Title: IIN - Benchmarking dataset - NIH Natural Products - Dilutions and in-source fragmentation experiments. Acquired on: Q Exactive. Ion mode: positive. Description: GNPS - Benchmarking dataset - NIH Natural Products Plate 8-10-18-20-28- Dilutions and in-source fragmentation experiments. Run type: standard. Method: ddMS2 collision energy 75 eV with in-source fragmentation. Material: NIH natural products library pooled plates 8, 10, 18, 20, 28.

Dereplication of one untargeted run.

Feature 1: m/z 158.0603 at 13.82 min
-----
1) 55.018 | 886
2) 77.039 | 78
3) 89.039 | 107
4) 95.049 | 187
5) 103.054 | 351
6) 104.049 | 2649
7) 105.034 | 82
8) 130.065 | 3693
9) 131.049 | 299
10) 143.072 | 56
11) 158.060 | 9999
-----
Composition C10H8NO+; not identified further.
Fragment ions: 158.060 = C10H8NO+ precursor | 131.049 = C9H7O+ loss of HCN | 130.065 = C9H8N+ loss of CO | 104.049 = C7H6N+ loss of C3H2O | 103.054 = C8H7+ loss of C2HNO | 55.018 = C3H3O+

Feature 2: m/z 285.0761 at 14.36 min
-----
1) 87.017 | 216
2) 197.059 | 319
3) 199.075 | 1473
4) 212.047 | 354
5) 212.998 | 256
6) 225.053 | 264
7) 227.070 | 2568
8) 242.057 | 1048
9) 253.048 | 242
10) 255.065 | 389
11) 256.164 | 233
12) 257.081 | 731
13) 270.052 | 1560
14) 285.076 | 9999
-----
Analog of Rubrofusarin (COc1cc(O)c2c(O)c3c(=O)cc(C)oc3cc2c1); mass difference +12.0000, +C. 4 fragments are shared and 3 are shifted. Likely C16H12O5, observed as [M+H]+. The link is tentative.
Fragment ions: 285.076 = C16H13O5+ precursor | 270.052 = C15H10O5+• | 255.065 = C15H11O4+ loss of CH2O | 242.057 = C14H10O4+• | 227.070 = C14H11O3+ loss of C2H2O2 | 199.075 = C13H11O2+ loss of C3H2O3 | 197.059 = C13H9O2+ loss of C3H4O3

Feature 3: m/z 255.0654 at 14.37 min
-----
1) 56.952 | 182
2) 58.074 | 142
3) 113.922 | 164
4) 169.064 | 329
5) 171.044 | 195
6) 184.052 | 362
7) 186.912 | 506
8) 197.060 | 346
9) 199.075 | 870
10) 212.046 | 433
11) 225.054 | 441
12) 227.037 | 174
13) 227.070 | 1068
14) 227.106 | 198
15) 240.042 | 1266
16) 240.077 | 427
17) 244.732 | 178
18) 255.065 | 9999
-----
Composition C15H11O4+; not identified further. Possibly formed in the source.
Fragment ions: 255.065 = C15H11O4+ precursor | 240.042 = C14H8O4+• | 227.070 = C14H11O3+ loss of CO | 225.054 = C14H9O3+ loss of CH2O | 212.046 = C13H8O3+• | 199.075 = C13H11O2+ loss of C2O2 | 197.060 = C13H9O2+ loss of C2H2O2 | 184.052 = C12H8O2+• | 171.044 = C11H7O2+ loss of C4H4O2 | 169.064 = C12H9O+ loss of C3H2O3

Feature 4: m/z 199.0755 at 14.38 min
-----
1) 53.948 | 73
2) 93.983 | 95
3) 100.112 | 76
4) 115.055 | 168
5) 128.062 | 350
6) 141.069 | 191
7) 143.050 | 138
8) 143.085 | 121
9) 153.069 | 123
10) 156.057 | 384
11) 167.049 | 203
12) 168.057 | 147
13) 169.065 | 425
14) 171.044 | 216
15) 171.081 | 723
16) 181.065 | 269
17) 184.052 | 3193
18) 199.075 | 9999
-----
Composition C13H11O2+; not identified further.
Fragment ions: 199.075 = C13H11O2+ precursor | 184.052 = C12H8O2+• | 181.065 = C13H9O+ loss of H2O | 171.081 = C12H11O+ loss of CO | 171.044 = C11H7O2+ loss of C2H4 | 169.065 = C12H9O+ loss of CH2O | 167.049 = C12H7O+ loss of CH4O | 156.057 = C11H8O+• | 143.050 = C10H7O+ loss of C3H4O | 141.069 = C11H9+ loss of C2H2O2 | 128.062 = C10H8+• | 115.055 = C9H7+ loss of C4H4O2

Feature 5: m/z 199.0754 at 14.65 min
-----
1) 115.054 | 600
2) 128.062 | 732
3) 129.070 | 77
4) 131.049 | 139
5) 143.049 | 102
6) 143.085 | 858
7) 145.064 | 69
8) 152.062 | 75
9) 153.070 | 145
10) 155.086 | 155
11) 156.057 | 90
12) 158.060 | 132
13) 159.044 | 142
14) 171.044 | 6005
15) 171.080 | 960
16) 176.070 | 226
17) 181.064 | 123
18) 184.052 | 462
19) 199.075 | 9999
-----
Composition C13H11O2+; not identified further.
Fragment ions: 199.075 = C13H11O2+ precursor | 171.080 = C12H11O+ loss of CO | 171.044 = C11H7O2+ loss of C2H4 | 143.085 = C11H11+ loss of C2O2 | 128.062 = C10H8+• | 115.054 = C9H7+ loss of C4H4O2

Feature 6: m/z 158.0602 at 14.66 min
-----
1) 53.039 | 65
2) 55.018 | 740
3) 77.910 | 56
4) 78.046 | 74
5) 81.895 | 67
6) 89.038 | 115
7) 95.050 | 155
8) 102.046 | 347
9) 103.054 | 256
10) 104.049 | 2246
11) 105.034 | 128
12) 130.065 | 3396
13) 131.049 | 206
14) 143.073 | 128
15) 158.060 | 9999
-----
Composition C10H8NO+; not identified further.
Fragment ions: 158.060 = C10H8NO+ precursor | 131.049 = C9H7O+ loss of HCN | 130.065 = C9H8N+ loss of CO | 104.049 = C7H6N+ loss of C3H2O | 103.054 = C8H7+ loss of C2HNO | 102.046 = C8H6+• | 55.018 = C3H3O+

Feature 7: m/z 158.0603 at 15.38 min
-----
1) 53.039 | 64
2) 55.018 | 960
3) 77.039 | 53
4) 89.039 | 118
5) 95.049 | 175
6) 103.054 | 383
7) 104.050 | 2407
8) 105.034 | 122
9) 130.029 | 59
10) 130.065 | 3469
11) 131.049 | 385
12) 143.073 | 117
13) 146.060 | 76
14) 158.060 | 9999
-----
Composition C10H8NO+; not identified further.
Possible structures for C10H7NO [M+H]+ (probability): 0.12 4-iminonaphthalen-1-one, N=C1C=CC(=O)c2ccccc21 | 0.08 5-phenylpyrrol-2-one, O=C1C=CC(c2ccccc2)=N1 | 0.80 something else
Fragment ions: 158.060 = C10H8NO+ precursor | 131.049 = C9H7O+ loss of HCN | 130.065 = C9H8N+ loss of CO | 104.050 = C7H6N+ loss of C3H2O | 103.054 = C8H7+ loss of C2HNO | 55.018 = C3H3O+

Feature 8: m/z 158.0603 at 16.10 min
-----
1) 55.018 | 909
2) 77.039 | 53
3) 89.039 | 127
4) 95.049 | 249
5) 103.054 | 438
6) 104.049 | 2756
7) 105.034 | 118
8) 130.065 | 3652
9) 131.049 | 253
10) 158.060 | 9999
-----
Composition C10H8NO+; not identified further.
Fragment ions: 158.060 = C10H8NO+ precursor | 131.049 = C9H7O+ loss of HCN | 130.065 = C9H8N+ loss of CO | 104.049 = C7H6N+ loss of C3H2O | 103.054 = C8H7+ loss of C2HNO | 55.018 = C3H3O+

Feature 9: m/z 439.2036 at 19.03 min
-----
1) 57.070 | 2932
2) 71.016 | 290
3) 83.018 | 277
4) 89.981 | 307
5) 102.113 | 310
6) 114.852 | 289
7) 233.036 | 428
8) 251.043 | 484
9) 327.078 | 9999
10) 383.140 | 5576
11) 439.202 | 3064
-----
Ion C26H32O4P+, likely [M+H]+ of C26H31O4P; structure open.
Possible structures for C26H31O4P [M+H]+ (probability): 0.16 bis(4-tert-butylphenyl) phenyl phosphate, CC(C)(C)c1ccc(OP(=O)(Oc2ccccc2)Oc2ccc(C(C)(C)C)cc2)cc1 | 0.15 bis(2-tert-butylphenyl) phenyl phosphate, CC(C)(C)c1ccccc1OP(=O)(Oc1ccccc1)Oc1ccccc1C(C)(C)C | 0.05 (2,4-ditert-butylphenyl) diphenyl phosphate, CC(C)(C)c1ccc(OP(=O)(Oc2ccccc2)Oc2ccccc2)c(C(C)(C)C)c1 | 0.03 bis(3-tert-butylphenyl) phenyl phosphate, CC(C)(C)c1cccc(OP(=O)(Oc2ccccc2)Oc2cccc(C(C)(C)C)c2)c1 | 0.61 something else
Fragment ions: 439.202 = C26H32O4P+ precursor | 383.140 = C22H24O4P+ loss of C4H8 | 327.078 = C18H16O4P+ | 233.036 = C12H10O3P+ | 57.070 = C4H9+
